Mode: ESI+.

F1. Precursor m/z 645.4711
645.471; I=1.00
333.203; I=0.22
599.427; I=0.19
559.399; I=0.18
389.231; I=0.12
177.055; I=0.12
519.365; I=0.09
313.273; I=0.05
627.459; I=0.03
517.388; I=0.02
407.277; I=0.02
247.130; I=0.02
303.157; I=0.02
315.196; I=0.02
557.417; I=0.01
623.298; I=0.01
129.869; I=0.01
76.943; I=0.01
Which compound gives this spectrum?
C37H66NaO7+; most likely C37H66O7 as [M+Na]+. No structure assigned. Likely class: Glycerolipids. RT = 7.7 min.
Assigned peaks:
m/z 645.471 C37H66NaO7+ (precursor)
m/z 627.459 C37H64NaO6+ (loss of H2O)
m/z 599.427 C35H60NaO6+ (loss of C2H6O)
m/z 557.417 C33H58NaO5+ (loss of C4H8O2)
m/z 519.365 C29H52NaO6+
m/z 407.277 C22H40NaO5+
m/z 389.231 C21H34NaO5+
m/z 333.203 C18H30NaO4+
m/z 315.196 C20H27O3+
m/z 313.273 C19H37O3+
m/z 303.157 C16H24NaO4+
m/z 247.130 C13H20NaO3+
m/z 177.055 C10H9O3+

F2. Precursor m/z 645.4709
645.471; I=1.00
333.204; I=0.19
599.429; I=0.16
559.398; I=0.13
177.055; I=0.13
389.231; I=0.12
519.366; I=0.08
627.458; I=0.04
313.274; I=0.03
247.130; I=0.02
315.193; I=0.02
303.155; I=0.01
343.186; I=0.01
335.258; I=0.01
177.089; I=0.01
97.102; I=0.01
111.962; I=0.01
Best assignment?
C37H66NaO7+; most likely C37H66O7 as [M+Na]+. No structure assigned. RT = 7.7 min.
Assigned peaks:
m/z 645.471 C37H66NaO7+ (precursor)
m/z 627.458 C37H64NaO6+ (loss of H2O)
m/z 599.429 C35H60NaO6+ (loss of C2H6O)
m/z 389.231 C21H34NaO5+
m/z 335.258 C21H35O3+
m/z 333.204 C18H30NaO4+
m/z 315.193 C18H28NaO3+
m/z 313.274 C19H37O3+
m/z 303.155 C16H24NaO4+
m/z 247.130 C13H20NaO3+
m/z 177.089 C9H14NaO2+
m/z 177.055 C10H9O3+
m/z 97.102 C7H13+

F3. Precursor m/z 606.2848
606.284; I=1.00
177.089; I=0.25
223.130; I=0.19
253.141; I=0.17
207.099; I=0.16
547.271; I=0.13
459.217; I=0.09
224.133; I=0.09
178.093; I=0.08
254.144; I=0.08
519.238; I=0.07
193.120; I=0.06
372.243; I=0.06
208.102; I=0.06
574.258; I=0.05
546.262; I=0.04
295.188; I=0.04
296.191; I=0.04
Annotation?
Unassigned. RT = 7.7 min

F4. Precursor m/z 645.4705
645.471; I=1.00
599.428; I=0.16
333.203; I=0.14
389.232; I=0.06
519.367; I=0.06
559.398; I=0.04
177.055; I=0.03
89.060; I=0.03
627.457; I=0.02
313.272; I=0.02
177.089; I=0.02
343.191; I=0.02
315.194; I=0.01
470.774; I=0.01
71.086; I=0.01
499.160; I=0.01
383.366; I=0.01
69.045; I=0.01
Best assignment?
C37H66NaO7+; most likely C37H66O7 as [M+Na]+. No structure assigned. RT = 7.8 min.
Assigned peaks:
m/z 645.471 C37H66NaO7+ (precursor)
m/z 627.457 C37H64NaO6+ (loss of H2O)
m/z 599.428 C35H60NaO6+ (loss of C2H6O)
m/z 389.232 C21H34NaO5+
m/z 343.191 C21H27O4+
m/z 333.203 C18H30NaO4+
m/z 315.194 C18H28NaO3+
m/z 313.272 C19H37O3+
m/z 177.089 C9H14NaO2+
m/z 177.055 C10H9O3+
m/z 71.086 C5H11+

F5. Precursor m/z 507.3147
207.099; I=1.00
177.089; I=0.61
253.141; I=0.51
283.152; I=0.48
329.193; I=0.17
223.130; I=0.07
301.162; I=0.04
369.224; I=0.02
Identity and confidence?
Unassigned. RT = 7.8 min

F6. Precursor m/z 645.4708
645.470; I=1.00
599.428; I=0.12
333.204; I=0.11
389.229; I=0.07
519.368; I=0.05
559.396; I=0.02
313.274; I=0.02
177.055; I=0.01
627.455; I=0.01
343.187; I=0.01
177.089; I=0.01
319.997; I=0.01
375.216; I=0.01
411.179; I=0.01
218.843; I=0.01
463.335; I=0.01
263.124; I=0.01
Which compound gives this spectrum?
C37H66NaO7+; most likely C37H66O7 as [M+Na]+. No structure assigned. RT = 7.8 min.
Assigned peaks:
m/z 645.470 C37H66NaO7+ (precursor)
m/z 599.428 C35H60NaO6+ (loss of C2H6O)
m/z 559.396 C32H56NaO6+ (loss of C5H10O)
m/z 389.229 C21H34NaO5+
m/z 375.216 C20H32NaO5+
m/z 343.187 C19H28NaO4+
m/z 333.204 C18H30NaO4+
m/z 313.274 C19H37O3+
m/z 177.089 C9H14NaO2+
m/z 177.055 C10H9O3+

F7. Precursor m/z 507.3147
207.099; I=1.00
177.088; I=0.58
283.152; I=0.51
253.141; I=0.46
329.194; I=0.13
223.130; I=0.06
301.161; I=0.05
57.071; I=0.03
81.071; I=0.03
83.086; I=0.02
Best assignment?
No annotation. RT = 7.8 min

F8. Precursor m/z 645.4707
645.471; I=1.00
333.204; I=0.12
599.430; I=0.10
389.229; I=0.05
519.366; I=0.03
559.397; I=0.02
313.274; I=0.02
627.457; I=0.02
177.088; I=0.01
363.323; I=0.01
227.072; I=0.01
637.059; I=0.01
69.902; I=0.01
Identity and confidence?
C37H66NaO7+; most likely C37H66O7 as [M+Na]+. No structure assigned. RT = 7.9 min.
Assigned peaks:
m/z 645.471 C37H66NaO7+ (precursor)
m/z 627.457 C37H64NaO6+ (loss of H2O)
m/z 599.430 C35H60NaO6+ (loss of C2H6O)
m/z 559.397 C32H56NaO6+ (loss of C5H10O)
m/z 389.229 C21H34NaO5+
m/z 363.323 C22H44NaO2+
m/z 333.204 C18H30NaO4+
m/z 313.274 C19H37O3+
m/z 177.088 C9H14NaO2+

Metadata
Source: Passiflora incarnata
MS platform: Orbitrap Fusion
Study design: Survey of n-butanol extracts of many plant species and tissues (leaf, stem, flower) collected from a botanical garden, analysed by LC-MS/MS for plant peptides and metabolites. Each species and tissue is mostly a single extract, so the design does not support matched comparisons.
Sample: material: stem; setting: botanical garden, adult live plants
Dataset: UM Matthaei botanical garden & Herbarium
